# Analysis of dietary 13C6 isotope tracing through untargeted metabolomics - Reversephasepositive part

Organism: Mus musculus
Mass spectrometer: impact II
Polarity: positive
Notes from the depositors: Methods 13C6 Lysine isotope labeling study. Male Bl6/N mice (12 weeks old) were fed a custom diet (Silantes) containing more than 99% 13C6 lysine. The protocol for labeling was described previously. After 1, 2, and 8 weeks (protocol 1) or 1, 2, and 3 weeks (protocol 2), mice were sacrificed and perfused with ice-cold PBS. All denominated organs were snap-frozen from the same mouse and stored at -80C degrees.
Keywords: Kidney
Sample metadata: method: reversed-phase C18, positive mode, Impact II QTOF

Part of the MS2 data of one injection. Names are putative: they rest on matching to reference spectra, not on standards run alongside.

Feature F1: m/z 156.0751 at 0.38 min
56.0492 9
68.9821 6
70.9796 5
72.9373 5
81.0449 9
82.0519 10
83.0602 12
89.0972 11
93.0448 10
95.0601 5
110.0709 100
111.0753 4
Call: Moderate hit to histidine, NC(Cc1c[nH]cn1)C(=O)O; C6H9N3O2 as [M+H]+. The formula is firmer than the structure.

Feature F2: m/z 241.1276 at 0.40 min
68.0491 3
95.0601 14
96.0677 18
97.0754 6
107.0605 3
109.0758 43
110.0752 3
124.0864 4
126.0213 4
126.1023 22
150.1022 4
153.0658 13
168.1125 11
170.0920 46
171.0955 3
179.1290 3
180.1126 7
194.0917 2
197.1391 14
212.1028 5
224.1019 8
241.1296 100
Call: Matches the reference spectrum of Anserine. Formula C10H16N4O3, ion [M+H]+, structure Cn1cncc1CC(N=C(O)CCN)C(=O)O.

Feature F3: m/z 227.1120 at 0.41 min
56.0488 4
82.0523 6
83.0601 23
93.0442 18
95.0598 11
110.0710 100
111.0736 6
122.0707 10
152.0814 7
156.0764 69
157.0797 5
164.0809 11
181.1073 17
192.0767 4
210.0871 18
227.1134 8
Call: [M+H]+ of Carnosine (C9H14N4O3); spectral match. NCCC(=O)NC(Cc1c[nH]cn1)C(=O)O

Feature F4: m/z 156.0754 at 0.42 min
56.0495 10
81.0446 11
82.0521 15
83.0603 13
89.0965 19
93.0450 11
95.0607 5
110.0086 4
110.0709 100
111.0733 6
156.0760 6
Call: The precursor loses CH2O2 (formic acid (or H2O + CO)) to 110.0709, C2H5NO2 (glycine) to 81.0446. Diagnostic: 110.0709 histidine immonium. Formula C6H9N3O2, ion [M+H]+. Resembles histidine (NC(Cc1c[nH]cn1)C(=O)O) but not peak for peak; possibly an isomer. Co-elutes with F3, which gives this ion as a fragment: possibly formed in the source.

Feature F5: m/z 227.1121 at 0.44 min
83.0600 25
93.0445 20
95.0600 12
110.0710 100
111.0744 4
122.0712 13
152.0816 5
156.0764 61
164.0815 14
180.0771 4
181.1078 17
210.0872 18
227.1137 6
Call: Carnosine, C9H14N4O3, [M+H]+, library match (level 2). SMILES NCCC(=O)NC(Cc1c[nH]cn1)C(=O)O

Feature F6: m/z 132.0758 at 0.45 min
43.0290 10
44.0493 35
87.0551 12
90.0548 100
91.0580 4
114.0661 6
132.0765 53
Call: Fragment formulas: 90.0548 C3H8NO2+, 87.0551 C3H7N2O+, 44.0493 C2H6N+. Likely formula C4H9N3O2 ([M+H]+, ion C4H10N3O2+). Estimated probability 0.96.
Chance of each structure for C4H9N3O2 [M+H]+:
Creatine, CN(CC(=O)O)C(=N)N 0.42
something else 0.58

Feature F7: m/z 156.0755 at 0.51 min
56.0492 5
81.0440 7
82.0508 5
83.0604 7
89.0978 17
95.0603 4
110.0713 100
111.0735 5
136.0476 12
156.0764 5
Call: Main product ions: 110.0713 C5H8N3+, 81.0440 C4H5N2+. Formula C6H9N3O2, ion [M+H]+. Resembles histidine (NC(Cc1c[nH]cn1)C(=O)O) but not peak for peak; possibly an isomer.

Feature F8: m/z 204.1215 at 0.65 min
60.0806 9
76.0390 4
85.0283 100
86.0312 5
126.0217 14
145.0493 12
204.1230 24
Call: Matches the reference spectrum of Acetylcarnitine. Formula C9H18NO4, ion [M]+, structure CC(=O)OC(CC(=O)O)C[N+](C)(C)C.

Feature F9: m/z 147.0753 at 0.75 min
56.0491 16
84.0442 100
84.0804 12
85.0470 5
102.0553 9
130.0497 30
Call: Fragment formulas: 130.0497 C5H8NO3+, 84.0442 C4H6NO+. C5H10N2O3, seen as [M+H]+. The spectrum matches Glutamine, NC(=O)CCC(N)C(=O)O (MSI level 2).

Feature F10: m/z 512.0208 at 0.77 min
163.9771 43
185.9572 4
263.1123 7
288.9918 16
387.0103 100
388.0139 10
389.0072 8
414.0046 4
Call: Unassigned.

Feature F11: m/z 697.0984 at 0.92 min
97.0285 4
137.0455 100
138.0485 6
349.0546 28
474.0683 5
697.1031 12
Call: Assigned ions: 137.0455 C5H5N4O+, 97.0285 C5H5O2+. Ion formula C20H27N8O16P2+; adduct and structure open. Estimated probability 0.99.
Chance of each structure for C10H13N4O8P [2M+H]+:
Inosine-5'-monophosphate, O=c1nc[nH]c2c1ncn2C1OC(COP(=O)(O)O)C(O)C1O 0.30
something else 0.70

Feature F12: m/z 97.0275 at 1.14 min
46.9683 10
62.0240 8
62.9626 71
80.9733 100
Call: Unknown.

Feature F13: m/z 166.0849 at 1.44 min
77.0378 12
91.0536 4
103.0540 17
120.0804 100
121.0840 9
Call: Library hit: Phenylalanine; C9H11NO2; [M+H]+; c1ccccc1CC(N)C(=O)O.

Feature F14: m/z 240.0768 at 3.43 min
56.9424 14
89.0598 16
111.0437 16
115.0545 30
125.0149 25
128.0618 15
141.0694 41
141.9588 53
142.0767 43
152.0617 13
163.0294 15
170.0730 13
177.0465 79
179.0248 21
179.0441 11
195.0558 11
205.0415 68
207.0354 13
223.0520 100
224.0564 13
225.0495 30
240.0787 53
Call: Peaks explained: 223.0520 C12H12ClO2+, 205.0415 C12H10ClO+, 177.0465 C11H10Cl+. Ion formula C12H15ClNO2+; adduct and structure open. Estimated probability 1.00.

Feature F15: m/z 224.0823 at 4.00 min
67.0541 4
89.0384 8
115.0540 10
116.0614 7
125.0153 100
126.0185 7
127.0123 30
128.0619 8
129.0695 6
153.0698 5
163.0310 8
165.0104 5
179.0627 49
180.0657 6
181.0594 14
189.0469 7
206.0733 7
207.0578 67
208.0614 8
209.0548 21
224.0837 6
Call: Peaks explained: 179.0627 C11H12Cl+, 125.0153 C7H6Cl+. Ion formula C12H15ClNO+; adduct and structure open. Estimated probability 1.00.

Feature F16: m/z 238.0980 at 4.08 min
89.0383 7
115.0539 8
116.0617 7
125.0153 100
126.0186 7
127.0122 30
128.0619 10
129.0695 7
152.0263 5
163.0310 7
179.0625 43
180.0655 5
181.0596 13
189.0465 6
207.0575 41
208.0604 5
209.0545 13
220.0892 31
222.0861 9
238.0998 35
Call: Ion formula C13H17ClNO+; adduct and structure open. Likely class: Benzene and substituted derivatives. Estimated probability 1.00.

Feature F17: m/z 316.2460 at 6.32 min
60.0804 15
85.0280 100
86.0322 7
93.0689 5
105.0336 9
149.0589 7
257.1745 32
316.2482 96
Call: Fragments: 257.1745 C14H25O4+, 85.0280 C4H5O2+, 60.0804 C3H10N+. Level 3: CAR 10:0 | C17H33NO4 | [M+H]+.

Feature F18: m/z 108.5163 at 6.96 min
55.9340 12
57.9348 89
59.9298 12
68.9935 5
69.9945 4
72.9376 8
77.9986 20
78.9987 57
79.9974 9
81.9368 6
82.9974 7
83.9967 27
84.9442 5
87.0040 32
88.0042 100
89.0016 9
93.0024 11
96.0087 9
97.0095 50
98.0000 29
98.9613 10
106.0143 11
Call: Not annotated.

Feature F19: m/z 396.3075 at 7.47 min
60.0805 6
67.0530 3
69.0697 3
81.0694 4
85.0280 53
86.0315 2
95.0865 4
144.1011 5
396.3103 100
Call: Main product ions: 144.1011 C7H14NO2+, 85.0280 C4H5O2+, 81.0694 C6H9+, 60.0805 C3H10N+. acylcarnitine; CAR 16:2; C23H41NO4; [M+H]+.

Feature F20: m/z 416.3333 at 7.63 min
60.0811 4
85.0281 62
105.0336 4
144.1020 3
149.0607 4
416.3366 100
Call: Assigned ions: 144.1020 C7H14NO2+, 105.0336 C7H5O+, 85.0281 C4H5O2+, 60.0811 C3H10N+. Lipid: CAR 16:0;O (C23H45NO5, [M+H]+).
